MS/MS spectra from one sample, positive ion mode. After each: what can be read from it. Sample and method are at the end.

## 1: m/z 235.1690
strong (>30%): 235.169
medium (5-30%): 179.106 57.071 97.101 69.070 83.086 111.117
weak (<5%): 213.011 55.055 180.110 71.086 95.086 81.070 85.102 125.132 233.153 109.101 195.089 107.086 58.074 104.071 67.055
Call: C15H23O2+; most likely C15H22O2 as [M+H]+. No structure assigned. RT 3289 s.
Annotated peaks: 55.055: C4H7+; 57.071: C4H9+; 67.055: C5H7+; 69.070: C5H9+; 71.086: C5H11+; 81.070: C6H9+; 83.086: C6H11+; 85.102: C6H13+; 95.086: C7H11+; 97.101: C7H13+; 107.086: C8H11+; 109.101: C8H13+; 111.117: C8H15+; 125.132: C9H17+; 179.106: C11H15O2+ (loss of C4H8); 235.169: precursor
Possible structures for C15H22O2 [M+H]+ (probability): 30% 3,5-Ditert-butyl-4-hydroxybenzaldehyde, CC(C)(C)c1cc(C=O)cc(C(C)(C)C)c1O; 30% 3,5-Di-tert-butylsalicylaldehyde, CC(C)(C)c1cc(C=O)c(O)c(C(C)(C)C)c1; 4% 4,5-ditert-butyl-2-hydroxybenzaldehyde, CC(C)(C)c1cc(O)c(C=O)cc1C(C)(C)C; 36% other

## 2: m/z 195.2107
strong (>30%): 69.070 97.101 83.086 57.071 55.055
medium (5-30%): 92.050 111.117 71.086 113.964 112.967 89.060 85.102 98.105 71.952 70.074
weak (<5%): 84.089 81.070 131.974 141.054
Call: Ion formula C14H27+; adduct and structure open. RT 3291 s.
Annotated peaks: 55.055: C4H7+; 57.071: C4H9+; 69.070: C5H9+; 71.086: C5H11+; 81.070: C6H9+; 83.086: C6H11+; 85.102: C6H13+; 97.101: C7H13+ (loss of C7H14); 111.117: C8H15+ (loss of C6H12)

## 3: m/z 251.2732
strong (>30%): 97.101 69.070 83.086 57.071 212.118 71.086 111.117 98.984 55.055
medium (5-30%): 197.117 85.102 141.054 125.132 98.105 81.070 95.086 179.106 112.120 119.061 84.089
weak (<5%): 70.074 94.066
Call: Ion formula C18H35+; adduct and structure open. RT 3292 s.
Annotated peaks: 55.055: C4H7+; 57.071: C4H9+; 69.070: C5H9+; 71.086: C5H11+; 81.070: C6H9+; 83.086: C6H11+; 85.102: C6H13+; 95.086: C7H11+; 97.101: C7H13+; 111.117: C8H15+; 125.132: C9H17+

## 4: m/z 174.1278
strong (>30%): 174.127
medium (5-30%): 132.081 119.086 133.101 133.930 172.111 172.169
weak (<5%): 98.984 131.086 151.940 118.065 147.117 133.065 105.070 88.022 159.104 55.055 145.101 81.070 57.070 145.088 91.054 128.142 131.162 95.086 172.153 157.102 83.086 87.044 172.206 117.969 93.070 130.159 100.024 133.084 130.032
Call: Ion formula C12H16N+; adduct and structure open. RT 3293 s.
Annotated peaks: 55.055: C4H7+; 57.070: C4H9+; 81.070: C6H9+ (loss of C6H7N); 83.086: C6H11+ (loss of C6H5N); 91.054: C7H7+ (loss of C5H9N); 93.070: C7H9+ (loss of C5H7N); 95.086: C7H11+ (loss of C5H5N); 105.070: C8H9+ (loss of C4H7N); 118.065: C8H8N+ (loss of C4H8); 119.086: C9H11+ (loss of C3H5N); 131.086: C10H11+ (loss of C2H5N); 132.081: C9H10N+ (loss of C3H6); 133.101: C10H13+ (loss of C2H3N); 145.088: C10H11N+•; 145.101: C11H13+ (loss of CH3N); 147.117: C11H15+ (loss of HCN); 157.102: C12H13+ (loss of NH3); 159.104: C11H13N+•; 174.127: precursor

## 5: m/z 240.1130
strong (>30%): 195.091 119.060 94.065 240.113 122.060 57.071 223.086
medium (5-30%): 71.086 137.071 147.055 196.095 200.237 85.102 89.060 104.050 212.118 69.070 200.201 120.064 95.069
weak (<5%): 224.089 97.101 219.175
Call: Ion formula C14H14N3O+; adduct and structure open. RT 3293 s.
Annotated peaks: 57.071: C4H9+; 69.070: C5H9+; 94.065: C6H8N+; 104.050: C7H6N+; 119.060: C7H7N2+; 122.060: C7H8NO+; 137.071: C7H9N2O+; 147.055: C8H7N2O+ (loss of C6H7N); 195.091: C13H11N2+ (loss of CH3NO); 212.118: C13H14N3+ (loss of CO); 223.086: C14H11N2O+ (loss of NH3); 240.113: precursor

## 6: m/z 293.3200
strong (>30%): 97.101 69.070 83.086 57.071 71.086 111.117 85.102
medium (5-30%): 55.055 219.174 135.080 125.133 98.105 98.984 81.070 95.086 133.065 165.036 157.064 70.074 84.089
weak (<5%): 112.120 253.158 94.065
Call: Ion formula C21H41+; adduct and structure open. RT 3295 s.
Annotated peaks: 55.055: C4H7+; 57.071: C4H9+; 69.070: C5H9+; 71.086: C5H11+; 81.070: C6H9+; 83.086: C6H11+; 85.102: C6H13+; 95.086: C7H11+; 97.101: C7H13+; 111.117: C8H15+; 125.133: C9H17+

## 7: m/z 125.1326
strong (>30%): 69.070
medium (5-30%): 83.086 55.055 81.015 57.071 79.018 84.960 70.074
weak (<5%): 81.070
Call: Ion formula C9H17+; adduct and structure open. RT 3297 s.
Annotated peaks: 55.055: C4H7+ (loss of C5H10); 57.071: C4H9+ (loss of C5H8); 69.070: C5H9+ (loss of C4H8); 81.070: C6H9+ (loss of C3H8); 83.086: C6H11+ (loss of C3H6)

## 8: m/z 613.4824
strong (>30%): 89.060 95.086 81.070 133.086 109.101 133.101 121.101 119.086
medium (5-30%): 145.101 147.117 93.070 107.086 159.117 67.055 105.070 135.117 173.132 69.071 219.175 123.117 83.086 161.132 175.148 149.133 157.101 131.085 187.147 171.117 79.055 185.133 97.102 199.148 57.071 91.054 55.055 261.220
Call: Ion formula probably C39H65O5+. RT 3297 s.
Annotated peaks: 55.055: C4H7+; 57.071: C4H9+; 67.055: C5H7+; 69.071: C5H9+; 79.055: C6H7+; 81.070: C6H9+; 83.086: C6H11+; 91.054: C7H7+; 93.070: C7H9+; 95.086: C7H11+; 97.102: C7H13+; 105.070: C8H9+; 107.086: C8H11+; 109.101: C8H13+; 119.086: C9H11+; 121.101: C9H13+; 123.117: C9H15+; 131.085: C10H11+; 133.101: C10H13+; 135.117: C10H15+; 145.101: C11H13+; 147.117: C11H15+; 149.133: C11H17+; 157.101: C12H13+; 159.117: C12H15+; 161.132: C12H17+; 171.117: C13H15+; 173.132: C13H17+; 175.148: C13H19+; 185.133: C14H17+; 187.147: C14H19+; 199.148: C15H19+; 219.175: C15H23O+

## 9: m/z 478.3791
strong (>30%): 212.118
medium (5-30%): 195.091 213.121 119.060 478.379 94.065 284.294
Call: C31H48N3O+; most likely C31H47N3O as [M+H]+. No structure assigned. Likely class: Benzene and substituted derivatives. RT 3298 s.
Annotated peaks: 94.065: C6H8N+; 119.060: C7H7N2+; 195.091: C13H11N2+; 212.118: C13H14N3+; 284.294: C18H38NO+; 478.379: precursor
Possible structures for C31H47N3O [M+H]+ (probability): 20% CCCCCCCCCCCCCCCCCC(=O)NC(=Nc1ccccc1)Nc1ccccc1 (in silico); 80% other

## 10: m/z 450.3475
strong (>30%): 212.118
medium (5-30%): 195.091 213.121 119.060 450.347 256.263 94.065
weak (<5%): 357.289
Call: C29H44N3O+; most likely C29H43N3O as [M+H]+. No structure assigned. RT 3298 s.
Annotated peaks: 94.065: C6H8N+; 119.060: C7H7N2+; 195.091: C13H11N2+; 212.118: C13H14N3+; 256.263: C16H34NO+; 357.289: C23H37N2O+ (loss of C6H7N); 450.347: precursor
Possible structures for C29H43N3O [M+H]+ (probability): 22% CCCCCCCCCCCCCCCC(=O)NC(=Nc1ccccc1)Nc1ccccc1 (in silico); 78% other

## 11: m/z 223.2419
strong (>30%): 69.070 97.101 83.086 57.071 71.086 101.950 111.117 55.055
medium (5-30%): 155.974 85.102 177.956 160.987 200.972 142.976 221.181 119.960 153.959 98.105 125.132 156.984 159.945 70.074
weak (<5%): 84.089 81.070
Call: Ion formula C16H31+; adduct and structure open. RT 3298 s.
Annotated peaks: 55.055: C4H7+; 57.071: C4H9+; 69.070: C5H9+; 71.086: C5H11+; 81.070: C6H9+; 83.086: C6H11+; 85.102: C6H13+; 97.101: C7H13+; 111.117: C8H15+; 125.132: C9H17+ (loss of C7H14)

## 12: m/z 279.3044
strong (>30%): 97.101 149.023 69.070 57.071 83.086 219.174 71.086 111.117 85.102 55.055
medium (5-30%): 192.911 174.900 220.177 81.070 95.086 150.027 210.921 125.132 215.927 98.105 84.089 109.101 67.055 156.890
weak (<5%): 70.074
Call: Ion formula C20H39+; adduct and structure open. RT 3298 s.
Annotated peaks: 55.055: C4H7+; 57.071: C4H9+; 67.055: C5H7+; 69.070: C5H9+; 71.086: C5H11+; 81.070: C6H9+; 83.086: C6H11+; 85.102: C6H13+; 95.086: C7H11+; 97.101: C7H13+; 109.101: C8H13+; 111.117: C8H15+; 125.132: C9H17+

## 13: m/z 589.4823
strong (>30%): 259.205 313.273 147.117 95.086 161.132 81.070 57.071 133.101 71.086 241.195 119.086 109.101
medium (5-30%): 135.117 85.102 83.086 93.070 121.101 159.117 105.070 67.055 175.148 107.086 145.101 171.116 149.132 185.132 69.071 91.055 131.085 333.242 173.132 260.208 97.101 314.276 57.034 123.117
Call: C37H65O5+; most likely C37H64O5 as [M+H]+. No structure assigned. Likely class: Glycerolipids. RT 3299 s.
Annotated peaks: 57.034: C3H5O+; 57.071: C4H9+; 67.055: C5H7+; 69.071: C5H9+; 71.086: C5H11+; 81.070: C6H9+; 83.086: C6H11+; 85.102: C6H13+; 91.055: C7H7+; 93.070: C7H9+; 95.086: C7H11+; 97.101: C7H13+; 105.070: C8H9+; 107.086: C8H11+; 109.101: C8H13+; 119.086: C9H11+; 121.101: C9H13+; 123.117: C9H15+; 131.085: C10H11+; 133.101: C10H13+; 135.117: C10H15+; 145.101: C11H13+; 147.117: C11H15+; 149.132: C11H17+; 159.117: C12H15+; 161.132: C12H17+; 171.116: C13H15+; 173.132: C13H17+; 175.148: C13H19+; 185.132: C14H17+; 241.195: C18H25+; 259.205: C18H27O+

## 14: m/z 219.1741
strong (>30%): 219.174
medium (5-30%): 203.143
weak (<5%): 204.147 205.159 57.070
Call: Ion formula C15H23O+; adduct and structure open. May be an in-source fragment. RT 3300 s.
Annotated peaks: 57.070: C4H9+; 203.143: C14H19O+ (loss of CH4); 205.159: C14H21O+ (loss of CH2); 219.174: precursor

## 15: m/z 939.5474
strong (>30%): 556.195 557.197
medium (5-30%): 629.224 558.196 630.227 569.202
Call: Not annotated. RT 3300 s.

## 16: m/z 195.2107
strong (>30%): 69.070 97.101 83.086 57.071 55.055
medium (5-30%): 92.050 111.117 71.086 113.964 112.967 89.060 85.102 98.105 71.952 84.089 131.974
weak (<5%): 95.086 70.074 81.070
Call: Ion formula C14H27+; adduct and structure open. RT 3302 s.
Annotated peaks: 55.055: C4H7+; 57.071: C4H9+; 69.070: C5H9+; 71.086: C5H11+; 81.070: C6H9+; 83.086: C6H11+; 85.102: C6H13+; 95.086: C7H11+; 97.101: C7H13+ (loss of C7H14); 111.117: C8H15+ (loss of C6H12)

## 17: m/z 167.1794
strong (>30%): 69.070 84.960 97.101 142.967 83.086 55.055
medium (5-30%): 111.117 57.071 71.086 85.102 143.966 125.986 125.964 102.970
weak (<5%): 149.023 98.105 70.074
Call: Ion formula C12H23+; adduct and structure open. RT 3302 s.
Annotated peaks: 55.055: C4H7+; 57.071: C4H9+; 69.070: C5H9+ (loss of C7H14); 71.086: C5H11+ (loss of C7H12); 83.086: C6H11+ (loss of C6H12); 85.102: C6H13+ (loss of C6H10); 97.101: C7H13+ (loss of C5H10); 111.117: C8H15+ (loss of C4H8)

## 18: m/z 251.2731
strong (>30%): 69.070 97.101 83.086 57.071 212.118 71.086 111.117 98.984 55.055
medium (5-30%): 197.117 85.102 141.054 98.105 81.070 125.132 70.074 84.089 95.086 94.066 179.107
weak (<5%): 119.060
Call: Ion formula C18H35+; adduct and structure open. RT 3303 s.
Annotated peaks: 55.055: C4H7+; 57.071: C4H9+; 69.070: C5H9+; 71.086: C5H11+; 81.070: C6H9+; 83.086: C6H11+; 85.102: C6H13+; 95.086: C7H11+; 97.101: C7H13+; 111.117: C8H15+; 125.132: C9H17+

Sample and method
Source: Nelumbo nucifera
Mass spectrometer: Q Exactive
Study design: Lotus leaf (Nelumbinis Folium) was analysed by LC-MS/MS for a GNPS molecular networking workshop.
Material: leaf
Method: Q Exactive
Project: Workshop molecular network
